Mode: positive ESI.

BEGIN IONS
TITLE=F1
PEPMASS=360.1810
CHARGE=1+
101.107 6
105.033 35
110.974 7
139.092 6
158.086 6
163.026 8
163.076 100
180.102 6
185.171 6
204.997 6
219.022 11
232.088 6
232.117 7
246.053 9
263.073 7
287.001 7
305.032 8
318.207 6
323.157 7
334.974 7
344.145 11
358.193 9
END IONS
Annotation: Composition C20H26NO5+; not identified further. Eluted at 2.0 min.

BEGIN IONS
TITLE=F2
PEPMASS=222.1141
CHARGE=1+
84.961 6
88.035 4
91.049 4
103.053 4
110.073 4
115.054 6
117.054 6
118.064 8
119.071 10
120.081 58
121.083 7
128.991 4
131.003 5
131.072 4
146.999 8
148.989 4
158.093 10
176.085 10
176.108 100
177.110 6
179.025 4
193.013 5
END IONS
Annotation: Peaks explained: 176.108 C11H14NO+, 120.081 C8H10N+, 119.071 C5H11O3+, 118.064 C8H8N+. Ion C12H16NO3+, likely [M+H]+ of C12H15NO3; structure open. Class: Carboxylic acids and derivatives. Eluted at 1.8 min.
Possible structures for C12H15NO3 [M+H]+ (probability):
  2-(2-oxopropylamino)-3-phenylpropanoic acid, CC(=O)CNC(Cc1ccccc1)C(=O)O, p=17%
  not listed, p=83%

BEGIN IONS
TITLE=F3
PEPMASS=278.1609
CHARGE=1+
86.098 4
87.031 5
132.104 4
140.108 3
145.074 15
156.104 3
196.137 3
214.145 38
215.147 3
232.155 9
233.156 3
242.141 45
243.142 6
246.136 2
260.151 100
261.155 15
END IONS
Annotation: Peaks explained: 260.151 C12H22NO5+, 232.155 C11H22NO4+, 214.145 C11H20NO3+. Ion C12H24NO6+, likely [M+H]+ of C12H23NO6; structure open. Eluted at 1.9 min.

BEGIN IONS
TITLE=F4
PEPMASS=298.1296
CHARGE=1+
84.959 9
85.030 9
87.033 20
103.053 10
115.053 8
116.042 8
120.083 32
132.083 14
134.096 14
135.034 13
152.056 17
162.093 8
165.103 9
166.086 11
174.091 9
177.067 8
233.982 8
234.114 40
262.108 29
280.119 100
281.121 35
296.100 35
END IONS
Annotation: Composition C14H20NO6+; not identified further. Eluted at 1.6 min.

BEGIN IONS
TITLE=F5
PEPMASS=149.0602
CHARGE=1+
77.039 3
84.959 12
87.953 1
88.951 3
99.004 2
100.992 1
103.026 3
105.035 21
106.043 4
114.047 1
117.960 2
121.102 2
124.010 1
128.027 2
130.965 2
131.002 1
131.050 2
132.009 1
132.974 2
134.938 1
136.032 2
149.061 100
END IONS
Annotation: Assigned ions: 131.050 C9H7O+, 105.035 C7H5O+, 77.039 C6H5+. Ion C9H9O2+, likely [M+H]+ of C9H8O2; structure open. Eluted at 1.7 min.
Possible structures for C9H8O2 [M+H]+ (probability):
  Cinnamic acid, O=C(O)C=Cc1ccccc1, p=39%
  Vinyl benzoate, C=COC(=O)c1ccccc1, p=5%
  not listed, p=56%

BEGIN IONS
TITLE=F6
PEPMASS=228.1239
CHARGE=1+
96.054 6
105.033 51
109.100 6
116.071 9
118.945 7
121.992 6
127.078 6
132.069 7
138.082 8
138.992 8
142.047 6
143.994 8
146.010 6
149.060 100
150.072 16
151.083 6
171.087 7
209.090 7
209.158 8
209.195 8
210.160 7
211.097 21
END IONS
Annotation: Main product ions: 211.097 C11H15O4+, 149.060 C9H9O2+, 105.033 C7H5O+. Composition C11H18NO4+; not identified further. Eluted at 1.6 min.
Possible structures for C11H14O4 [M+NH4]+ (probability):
  2-(2-Hydroxyethoxy)ethyl benzoate, O=C(OCCOCCO)c1ccccc1, p=30%
  2-(methoxymethoxy)ethyl benzoate, COCOCCOC(=O)c1ccccc1, p=3%
  not listed, p=67%

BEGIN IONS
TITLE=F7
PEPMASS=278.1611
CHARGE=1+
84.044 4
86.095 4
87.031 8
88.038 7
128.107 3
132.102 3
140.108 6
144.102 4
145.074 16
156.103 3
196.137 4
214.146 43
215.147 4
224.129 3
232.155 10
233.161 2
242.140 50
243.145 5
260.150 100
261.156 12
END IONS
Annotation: Assigned ions: 260.150 C12H22NO5+, 242.140 C12H20NO4+, 232.155 C11H22NO4+, 140.108 C8H14NO+. Ion C12H24NO6+, likely [M+H]+ of C12H23NO6; structure open. Eluted at 1.9 min.

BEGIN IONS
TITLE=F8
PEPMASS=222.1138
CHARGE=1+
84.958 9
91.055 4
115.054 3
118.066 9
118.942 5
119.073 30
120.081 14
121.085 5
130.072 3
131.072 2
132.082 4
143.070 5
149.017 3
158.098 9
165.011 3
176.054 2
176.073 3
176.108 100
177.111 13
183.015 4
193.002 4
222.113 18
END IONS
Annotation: Fragments: 176.108 C11H14NO+, 120.081 C8H10N+, 118.066 C8H8N+, 91.055 C7H7+. Ion C12H16NO3+, likely [M+H]+ of C12H15NO3; structure open. Class: Carboxylic acids and derivatives. Eluted at 1.9 min.
Possible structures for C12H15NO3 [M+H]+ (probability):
  2-(2-oxopropylamino)-3-phenylpropanoic acid, CC(=O)CNC(Cc1ccccc1)C(=O)O, p=17%
  not listed, p=83%

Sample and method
Organism or sample type: Homo sapiens
Instrument: maXis
Sample: clinical group: rotavirus vaccine responder; cesarean delivery: No; treatment: antibiotic use: <1 month; extract: 90% ethanol; material: stool
Project: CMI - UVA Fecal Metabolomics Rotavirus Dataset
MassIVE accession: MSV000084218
